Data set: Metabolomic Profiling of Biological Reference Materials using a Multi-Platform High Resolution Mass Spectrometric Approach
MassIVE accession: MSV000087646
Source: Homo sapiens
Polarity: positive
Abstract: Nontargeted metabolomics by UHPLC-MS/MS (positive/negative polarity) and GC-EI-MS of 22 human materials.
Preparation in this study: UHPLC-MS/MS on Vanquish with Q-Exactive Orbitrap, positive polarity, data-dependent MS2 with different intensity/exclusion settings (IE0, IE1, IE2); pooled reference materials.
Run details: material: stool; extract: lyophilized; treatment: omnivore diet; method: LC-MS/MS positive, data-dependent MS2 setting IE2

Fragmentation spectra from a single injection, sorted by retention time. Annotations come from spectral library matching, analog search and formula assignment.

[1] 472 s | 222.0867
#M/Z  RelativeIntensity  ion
134.0599  38  C8H8NO+ loss of C2H4N2O2
204.0766  30  C10H10N3O2+ loss of H2O
222.0872  100  precursor
Interpretation: Ion formula C10H12N3O3+; adduct and structure open. Estimated probability 0.99.

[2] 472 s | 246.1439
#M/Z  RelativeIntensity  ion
86.0963  100  C5H12N+
87.0552  17  C3H7N2O+
108.0440  10  C6H6NO+
115.0502  29  C4H7N2O2+
121.0646  95  C8H9O+
126.0548  71  C6H8NO2+
132.1017  75  C6H14NO2+
143.1180  12  C7H15N2O+
189.1234  32  C8H17N2O3+ loss of C2H3NO
246.1475  34
Interpretation: Likely formula C10H19N3O4 ([M+H]+, ion C10H20N3O4+). Estimated probability 0.94.

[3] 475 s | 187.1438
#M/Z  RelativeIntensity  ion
72.0445  3  C3H6NO+
83.0855  4
86.0963  46  C5H12N+
88.0215  27
114.0910  4
128.1069  63  C7H14NO+ loss of C2H5NO
131.1177  5
145.1334  100  C7H17N2O+ loss of C2H2O
169.1336  4  C9H17N2O+ loss of H2O
187.1438  44  precursor
Interpretation: [M+H]+, C9H18N2O2, C(CCCCNC(C)=O)NC(C)=O, N-(5-acetamidopentyl)acetamide [level 2]

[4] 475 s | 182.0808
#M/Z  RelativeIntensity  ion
111.0803  17  C7H11O+ loss of C2HNO2
116.9657  9
122.0599  12  C7H8NO+ loss of C2H4O2
136.0756  18  C8H10NO+ loss of CH2O2
138.0912  5  C8H12NO+ loss of CO2
139.9818  21
154.0857  8  C8H12NO2+ loss of CO
164.0703  48  C9H10NO2+ loss of H2O
165.0542  4  C9H9O3+ loss of NH3
182.0808  100  precursor
Interpretation: Ion formula C9H12NO3+; adduct and structure open. Estimated probability 1.00.

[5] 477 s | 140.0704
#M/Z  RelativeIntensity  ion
67.0542  3
69.0699  100  C5H9+ loss of C2HNO2
70.0651  9  C4H8N+ loss of C3H2O2
95.0489  7  C6H7O+ loss of CH3NO
97.0645  5  C6H9O+ loss of HNCO
112.0755  18  C6H10NO+ loss of CO
116.9658  19
116.9720  9
123.0437  3
140.0703  49  precursor
Interpretation: Ion formula C7H10NO2+; adduct and structure open. Estimated probability 0.99.

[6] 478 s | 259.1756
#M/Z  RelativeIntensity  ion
58.0652  2  C3H8N+
70.0649  3  C4H8N+
115.0863  2  C5H11N2O+
130.0860  4  C6H12NO2+
172.1078  20  C7H14N3O2+ loss of C4H9NO
173.0917  2  C7H13N2O3+ loss of C4H10N2
199.1437  5  C10H19N2O2+ loss of CH4N2O
200.1277  19  C10H18NO3+ loss of CH5N3
242.1492  25  C11H20N3O3+ loss of NH3
259.1756  100  precursor
Interpretation: Likely formula C11H22N4O3 ([M+H]+, ion C11H23N4O3+). Estimated probability 0.91.
Chance of each structure for C11H22N4O3 [M+H]+: CCCC(=O)NC(CCCN=C(N)N)C(=O)OC 0.39 | other 0.61

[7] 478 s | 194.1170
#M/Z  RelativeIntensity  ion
80.0492  3  C5H6N+
131.0484  3  C9H7O+ loss of C2H9NO
135.0438  5  C8H7O2+ loss of C3H9N
148.1117  39  C10H14N+ loss of CH2O2
149.0594  14  C9H9O2+ loss of C2H7N
152.0700  4  C8H10NO2+ loss of C3H6
153.0742  4
166.0855  5  C9H12NO2+ loss of C2H4
176.0698  4
194.1171  100  precursor
Interpretation: Likely formula C11H15NO2 ([M+H]+, ion C11H16NO2+). Likely class: Carboxylic acids and derivatives. Estimated probability 0.97.
Chance of each structure for C11H15NO2 [M+H]+: 2-(ethylamino)-3-phenylpropanoic acid, CCNC(Cc1ccccc1)C(=O)O 0.11 | N,N-Dimethyl-phenylalanine, CN(C)C(Cc1ccccc1)C(=O)O 0.09 | other 0.80

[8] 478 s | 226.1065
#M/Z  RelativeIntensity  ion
55.0545  3  C4H7+
83.0490  3  C5H7O+
101.0596  12  C5H9O2+
126.0547  23  C6H8NO2+
141.9776  2
180.0651  5  C9H10NO3+ loss of C2H6O
182.0809  2  C9H12NO3+ loss of C2H4O
208.0597  2
208.0966  3  C11H14NO3+ loss of H2O
226.1068  100  precursor
Interpretation: Best ion formula, uncertain: C11H16NO4+. Estimated probability 0.63.
Chance of each structure for C11H15NO4 [M+H]+: 5-(3-hydroxy-2-methyl-4-oxo-1-pyridinyl)pentanoic acid, Cc1c(O)c(=O)ccn1CCCCC(=O)O 0.35 | other 0.65

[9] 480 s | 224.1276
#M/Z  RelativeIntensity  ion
120.0804  12  C8H10N+
124.0753  5
156.9973  12
160.1119  55  C11H14N+ loss of CH2O2 + H2O
165.0544  4
178.1223  100  C11H16NO+ loss of CH2O2
199.0442  14
201.0587  5
206.1170  26  C12H16NO2+ loss of H2O
224.1270  97  precursor
Interpretation: C12H17NO3, [M+H]+: CC(O)CNC(Cc1ccccc1)C(=O)O or an isomer (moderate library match).

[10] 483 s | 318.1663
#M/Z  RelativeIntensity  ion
86.0962  44  C5H12N+
102.0551  15  C4H8NO2+
132.1018  46  C6H14NO2+
141.0654  48  C6H9N2O2+
159.0762  100  C6H11N2O3+
173.1283  90  C8H17N2O2+
187.0713  86  C7H11N2O4+
201.1229  41  C9H17N2O3+
243.1340  18  C11H19N2O4+ loss of C2H5NO2
300.1760  16
Interpretation: Likely formula C13H23N3O6 ([M+H]+, ion C13H24N3O6+). Estimated probability 0.96.

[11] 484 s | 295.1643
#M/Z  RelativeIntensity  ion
55.0545  4  C4H7+
59.0494  1  C3H7O+
83.0490  2  C5H7O+
101.0596  17  C5H9O2+
149.1072  2  C9H13N2+
177.1020  12  C10H13N2O+
195.1124  13  C10H15N2O2+
196.0937  1
277.1228  1
295.1646  100  precursor
Interpretation: Ion formula C15H23N2O4+; adduct and structure open. Estimated probability 0.95.

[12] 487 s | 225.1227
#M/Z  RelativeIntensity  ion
161.1070  12  C10H13N2+ loss of CH2O2 + H2O
207.1125  100  C11H15N2O2+ loss of H2O
225.1231  28  precursor
Interpretation: Likely formula C11H16N2O3 ([M+H]+, ion C11H17N2O3+). Estimated probability 0.91.

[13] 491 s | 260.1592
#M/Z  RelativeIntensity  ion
86.0963  74  C5H12N+
101.0708  20  C4H9N2O+
129.0659  54  C5H9N2O2+
132.1020  92  C6H14NO2+
143.1178  18  C7H15N2O+
189.1232  100  C8H17N2O3+ loss of C3H5NO
214.1437  23
224.0912  32
232.0719  14
242.0798  15
Interpretation: Likely formula C11H21N3O4 ([M+H]+, ion C11H22N3O4+). Estimated probability 0.95.
Chance of each structure for C11H21N3O4 [M+H]+: Ala-Gly-Leu, CC(C)CC(NC(=O)CNC(=O)C(C)N)C(=O)O 0.45 | Ala-Gly-Ile, CCC(C)C(NC(=O)CNC(=O)C(C)N)C(=O)O 0.07 | other 0.48

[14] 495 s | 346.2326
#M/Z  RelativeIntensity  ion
72.0807  23  C4H10N+
86.0963  100  C5H12N+
102.0548  4
199.1802  97  C11H23N2O+
201.1230  26  C9H17N2O3+
215.1384  5  C10H19N2O3+
227.1749  31  C12H23N2O2+
229.1178  34  C10H17N2O4+
233.1494  8  C10H21N2O4+
310.1842  6
Interpretation: Likely formula C16H31N3O5 ([M+H]+, ion C16H32N3O5+). Likely class: Polypeptides. Estimated probability 0.94.

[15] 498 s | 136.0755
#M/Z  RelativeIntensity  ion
76.9330  3
91.0541  90  C7H7+ loss of CH3NO
94.9432  3
105.0689  3
108.0808  7  C7H10N+ loss of CO
109.0647  3
117.9594  4
118.0652  7  C8H8N+ loss of H2O
119.0489  52  C8H7O+ loss of NH3
136.0756  100  precursor
Interpretation: Ion formula C8H10NO+; adduct and structure open. Possibly formed in the source. Estimated probability 1.00.

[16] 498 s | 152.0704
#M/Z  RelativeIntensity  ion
83.8683  2
96.0805  3  C6H10N+ loss of C2O2
106.0650  3  C7H8N+ loss of CH2O2
107.0490  3  C7H7O+ loss of CH3NO
107.9598  5
110.0599  51  C6H8NO+ loss of C2H2O
124.0754  3  C7H10NO+ loss of CO
134.0598  6  C8H8NO+ loss of H2O
152.0704  100  precursor
Interpretation: Ion formula C8H10NO2+; adduct and structure open. Estimated probability 1.00.

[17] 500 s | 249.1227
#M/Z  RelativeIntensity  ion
130.0656  5  C9H8N+
144.0808  10  C10H10N+
158.0963  34  C11H12N+ loss of C2H5NO3
168.0802  5  C12H10N+ loss of CH7NO3
172.0752  19  C11H10NO+ loss of C2H7NO2
188.0702  9  C11H10NO2+ loss of C2H7NO
214.0860  39  C13H12NO2+ loss of H2O + NH3
231.1124  29  C13H15N2O2+ loss of H2O
232.0963  100  C13H14NO3+ loss of NH3
249.1226  60  precursor
Interpretation: Ion formula C13H17N2O3+; adduct and structure open. Estimated probability 1.00.

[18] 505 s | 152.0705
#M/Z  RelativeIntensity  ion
81.0696  4  C6H9+ loss of C2HNO2
106.0653  2  C7H8N+ loss of CH2O2
107.0489  2  C7H7O+ loss of CH3NO
107.9596  4
110.0599  48  C6H8NO+ loss of C2H2O
123.0435  3  C7H7O2+ loss of CH3N
124.0469  9
124.0751  7  C7H10NO+ loss of CO
134.0593  6  C8H8NO+ loss of H2O
152.0697  100  precursor
Interpretation: Ion formula C8H10NO2+; adduct and structure open. Estimated probability 1.00.

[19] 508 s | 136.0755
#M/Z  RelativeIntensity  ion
76.9328  2
91.0541  81  C7H7+ loss of CH3NO
93.0696  2
94.9432  2
108.0526  3
109.0645  3
117.9590  5
118.0646  6  C8H8N+ loss of H2O
119.0489  49  C8H7O+ loss of NH3
136.0755  100  precursor
Interpretation: Ion formula C8H10NO+; adduct and structure open. Estimated probability 1.00.

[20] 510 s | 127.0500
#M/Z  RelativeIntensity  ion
55.0181  3
71.0490  3
81.0335  3
81.0698  5
84.0443  7  C4H6NO+ loss of HNCO
99.0438  3
109.0283  3
109.0394  7  C5H5N2O+ loss of H2O
110.0235  21  C5H4NO2+ loss of NH3
127.0499  100  precursor
Interpretation: Formula C5H6N2O2, ion [M+H]+. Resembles Thymine (Cc1cnc(O)nc1O) but not peak for peak; possibly an isomer.

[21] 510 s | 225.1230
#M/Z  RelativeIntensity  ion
84.0805  9  C5H10N+
130.0860  10  C6H12NO2+ loss of C5H5NO
134.0962  61  C9H12N+ loss of C2H5NO3
151.0863  7  C8H11N2O+ loss of C3H6O2
161.1071  100  C10H13N2+ loss of CH2O2 + H2O
179.1173  18  C10H15N2O+ loss of CH2O2
197.0922  16  C9H13N2O3+ loss of C2H4
197.1283  34  C10H17N2O2+ loss of CO
207.1001  9
225.1257  18  precursor
Interpretation: Ion formula C11H17N2O3+; adduct and structure open. Estimated probability 0.92.

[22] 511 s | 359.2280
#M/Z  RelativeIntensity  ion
72.0808  47  C4H10N+
118.0861  100  C5H12NO2+
196.1445  61  C10H18N3O+
197.1281  71  C10H17N2O2+
214.1544  52  C10H20N3O2+
216.1234  16  C10H18NO4+
224.1388  47  C11H18N3O2+
225.1236  15  C11H17N2O3+
242.1496  23  C11H20N3O3+
341.2173  63  C16H29N4O4+ loss of H2O
Interpretation: Likely formula C16H30N4O5 ([M+H]+, ion C16H31N4O5+). Estimated probability 0.95.
Chance of each structure for C16H30N4O5 [M+H]+: Gln-Leu-Val, CC(C)CC(NC(=O)C(N)CCC(N)=O)C(=O)NC(C(=O)O)C(C)C 0.12 | Gln-Ile-Val, CCC(C)C(NC(=O)C(N)CCC(N)=O)C(=O)NC(C(=O)O)C(C)C 0.08 | other 0.80

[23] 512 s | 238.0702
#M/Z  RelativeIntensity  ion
114.0547  4  C5H8NO2+
142.0496  23  C6H8NO3+ loss of C5H4O2
146.0595  17  C9H8NO+ loss of C2H4O4
164.0704  14  C9H10NO2+ loss of C2H2O3
174.0546  5  C10H8NO2+ loss of CH2O2 + H2O
192.0651  100  C10H10NO3+ loss of CH2O2
192.1375  8
220.0602  4
220.1329  5
238.0701  19  precursor
Interpretation: Likely formula C11H11NO5 ([M+H]+, ion C11H12NO5+). Likely class: Carboxylic acids and derivatives. Estimated probability 0.70.
Chance of each structure: O=C(CN1C(=O)CCC1C(=O)O)c1ccco1 as [M+H]+ 0.22 | 2-[[2-(furan-2-yl)-2-oxoethyl]amino]pentanedioic acid, O=C(O)CCC(NCC(=O)c1ccco1)C(=O)O as [M+H-H2O]+ 0.11 | other 0.67

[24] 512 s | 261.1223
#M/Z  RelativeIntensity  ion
70.0651  31  C4H8N+
107.0490  9  C7H7O+
128.0704  9
136.0757  27  C8H10NO+
145.0972  12
155.0813  8  C7H11N2O2+
175.0865  5
233.1273  7  C13H17N2O2+ loss of CO
243.1691  7
261.1233  100  precursor
Interpretation: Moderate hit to cyclo(tyrosyl-prolyl), O=C1C(Cc2ccc(O)cc2)N=C(O)C2CCCN12; C14H16N2O3 as [M+H]+. The formula is firmer than the structure.

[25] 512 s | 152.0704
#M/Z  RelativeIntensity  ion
56.0589  2
84.8742  2
96.0808  3  C6H10N+ loss of C2O2
107.0490  4  C7H7O+ loss of CH3NO
107.9591  3
110.0598  40  C6H8NO+ loss of C2H2O
124.0755  6  C7H10NO+ loss of CO
129.0199  3
134.0598  7  C8H8NO+ loss of H2O
152.0703  100  precursor
Interpretation: Ion formula C8H10NO2+; adduct and structure open. Estimated probability 1.00.

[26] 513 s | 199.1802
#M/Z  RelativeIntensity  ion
74.0963  100  C4H12N+
88.8743  4
100.0755  27  C5H10NO+ loss of C6H13N
107.0856  4
117.9213  3
126.0913  5  C7H12NO+ loss of C4H11N
155.0898  32
199.1801  65  precursor
Interpretation: Likely formula C11H22N2O ([M+H]+, ion C11H23N2O+). Estimated probability 0.91.
Chance of each structure for C11H22N2O [M+H]+: 3-cyclohexyl-1,1-diethylurea, CCN(CC)C(=O)NC1CCCCC1 0.24 | 3-(cyclopentylmethyl)-1,1-diethylurea, CCN(CC)C(=O)NCC1CCCC1 0.06 | other 0.70

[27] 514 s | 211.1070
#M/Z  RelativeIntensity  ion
69.0701  3
85.0396  11  C3H5N2O+
96.0808  3
113.0342  11  C4H5N2O2+ loss of C6H10O
113.1071  10  C6H13N2+ loss of C4H2O3
141.1020  100  C7H13N2O+ loss of C3H2O2
165.0657  3
169.0968  17  C8H13N2O2+ loss of C2H2O
211.1072  57  precursor
Interpretation: Ion formula C10H15N2O3+; adduct and structure open. Estimated probability 0.94.

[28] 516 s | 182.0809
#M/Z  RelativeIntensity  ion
116.9659  4
122.0598  7  C7H8NO+ loss of C2H4O2
136.0521  6  C8H8O2+•
136.0755  9  C8H10NO+ loss of CH2O2
137.0596  27  C8H9O2+ loss of CH3NO
139.9820  11
140.0704  7  C7H10NO2+ loss of C2H2O
154.0857  2  C8H12NO2+ loss of CO
164.0701  17  C9H10NO2+ loss of H2O
182.0809  100  precursor
Interpretation: Ion formula C9H12NO3+; adduct and structure open. Estimated probability 1.00.

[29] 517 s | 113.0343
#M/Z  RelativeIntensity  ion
67.0542  3
69.0447  6  C3H5N2+ loss of CO2
70.0287  28  C3H4NO+ loss of HNCO
71.0490  2
71.9291  4
71.9402  14
95.0488  3
96.0078  16  C4H2NO2+ loss of NH3
96.0804  6
113.0343  100  precursor
Interpretation: Likely formula C4H4N2O2 ([M+H]+, ion C4H5N2O2+). Estimated probability 0.99.
Chance of each structure for C4H4N2O2 [M+H]+: Uracil, O=c1cc[nH]c(=O)[nH]1 0.32 | other 0.68

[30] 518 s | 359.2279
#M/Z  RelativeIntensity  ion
72.0807  11  C4H10N+
86.0963  54  C5H12N+
132.1018  100  C6H14NO2+
182.1286  61  C9H16N3O+
183.1126  62  C9H15N2O2+
200.1390  57  C9H18N3O2+
210.1235  46  C10H16N3O2+
211.1076  16  C10H15N2O3+
228.1339  25  C10H18N3O3+
341.2177  56  C16H29N4O4+ loss of H2O
Interpretation: Likely formula C16H30N4O5 ([M+H]+, ion C16H31N4O5+). Estimated probability 0.98.

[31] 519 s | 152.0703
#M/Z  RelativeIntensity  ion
59.0732  3
79.0541  4  C6H7+ loss of C2H3NO2
96.0807  6  C6H10N+ loss of C2O2
107.0489  4  C7H7O+ loss of CH3NO
107.9595  6
110.0600  42  C6H8NO+ loss of C2H2O
124.0755  39  C7H10NO+ loss of CO
129.0202  3
134.0602  3  C8H8NO+ loss of H2O
152.0703  100  precursor
Interpretation: Ion formula C8H10NO2+; adduct and structure open. Estimated probability 1.00.

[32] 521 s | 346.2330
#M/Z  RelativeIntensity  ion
86.0963  100  C5H12N+
95.0287  4
120.0654  5  C4H10NO3+
157.1332  4  C8H17N2O+
162.0762  5  C6H12NO4+
199.1803  87  C11H23N2O+
215.1384  18  C10H19N2O3+
227.1751  33  C12H23N2O2+
233.1485  8  C10H21N2O4+
328.2220  12  C16H30N3O4+ loss of H2O
Interpretation: Likely formula C16H31N3O5 ([M+H]+, ion C16H32N3O5+). Estimated probability 0.99.

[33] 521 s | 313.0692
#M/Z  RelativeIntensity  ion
137.0233  20  C7H5O3+
163.0389  2  C9H7O3+
225.0546  4  C14H9O3+ loss of C3H4O3
243.0648  40  C14H11O4+ loss of C3H2O2
251.0709  3
257.0794  2
269.0809  3  C16H13O4+ loss of CO2
271.0596  14  C15H11O5+ loss of C2H2O
295.0603  2  C17H11O5+ loss of H2O
313.0700  100  precursor
Interpretation: Ion formula C17H13O6+; adduct and structure open. Estimated probability 0.99.
Chance of each structure for C17H12O6 [M+H]+: 7,7'-dihydroxy-4,4'-spirobi[3H-chromene]-2,2'-dione, O=C1CC2(CC(=O)Oc3cc(O)ccc32)c2ccc(O)cc2O1 0.23 | other 0.77

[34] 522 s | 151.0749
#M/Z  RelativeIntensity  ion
95.0489  6  C6H7O+ loss of C3H4O
95.0854  10  C7H11+ loss of C2O2
100.0242  7
105.0699  11  C8H9+ loss of CH2O2
123.0439  56  C7H7O2+ loss of C2H4
123.0802  10  C8H11O+ loss of CO
128.0189  17
133.0652  6  C9H9O+ loss of H2O
146.0301  6
151.0751  100  precursor
Interpretation: Ion formula C9H11O2+; adduct and structure open. Estimated probability 1.00.

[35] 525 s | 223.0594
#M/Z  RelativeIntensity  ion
123.0440  7  C7H7O2+
137.0593  10  C8H9O2+ loss of C3H2O3
149.0595  12  C9H9O2+ loss of C2H2O3
161.0592  10  C10H9O2+ loss of CH2O3
163.0750  47
177.0544  56  C10H9O3+ loss of CH2O2
177.0903  20
205.0491  64  C11H9O4+ loss of H2O
205.0856  16
223.0605  100  precursor
Interpretation: Ion formula C11H11O5+; adduct and structure open. Estimated probability 0.99.
Chance of each structure for C11H10O5 [M+H]+: Cytogenin, COc1cc(O)c2c(=O)oc(CO)cc2c1 0.22 | Pestapyrone A, Cc1c(O)cc2cc(CO)oc(=O)c2c1O 0.03 | other 0.75

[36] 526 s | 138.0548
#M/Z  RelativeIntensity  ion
55.9346  3
65.0386  10  C5H5+ loss of C2H3NO2
67.0543  100  C5H7+ loss of C2HNO2
82.0650  3
92.0493  5  C6H6N+ loss of CH2O2
95.0490  28  C6H7O+ loss of HNCO
110.0599  8  C6H8NO+ loss of CO
120.0441  5  C7H6NO+ loss of H2O
128.9505  2
138.0548  88  precursor
Interpretation: Ion formula C7H8NO2+; adduct and structure open. Estimated probability 1.00.

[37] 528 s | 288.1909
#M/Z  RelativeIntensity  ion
72.0807  15  C4H10N+
86.0962  28  C5H12N+
107.0490  3
129.1020  100  C6H13N2O+
132.1017  24  C6H14NO2+
142.1224  3
143.1266  4
157.0969  33  C7H13N2O2+
175.1077  3
242.0501  2
Interpretation: Likely formula C13H25N3O4 ([M+H]+, ion C13H26N3O4+). Estimated probability 0.98.
Chance of each structure for C13H25N3O4 [M+H]+: Gly-Val-Leu, CC(C)CC(NC(=O)C(NC(=O)CN)C(C)C)C(=O)O 0.32 | Gly-Val-Ile, CCC(C)C(NC(=O)C(NC(=O)CN)C(C)C)C(=O)O 0.07 | other 0.61

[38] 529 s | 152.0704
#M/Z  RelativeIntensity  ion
79.0540  7  C6H7+ loss of C2H3NO2
80.0493  6  C5H6N+ loss of C3H4O2
82.0650  4
96.0803  3
106.0650  26  C7H8N+ loss of CH2O2
108.0442  100  C6H6NO+ loss of C2H4O
110.0598  32  C6H8NO+ loss of C2H2O
124.0757  8  C7H10NO+ loss of CO
134.0598  46  C8H8NO+ loss of H2O
152.0703  95  precursor
Interpretation: Ion formula C8H10NO2+; adduct and structure open. Estimated probability 1.00.
Chance of each structure for C8H11NO3 [M+H-H2O]+: 1-(2-hydroxyethyl)-5-(hydroxymethyl)pyrrole-2-carbaldehyde, O=Cc1ccc(CO)n1CCO 0.40 | other 0.60
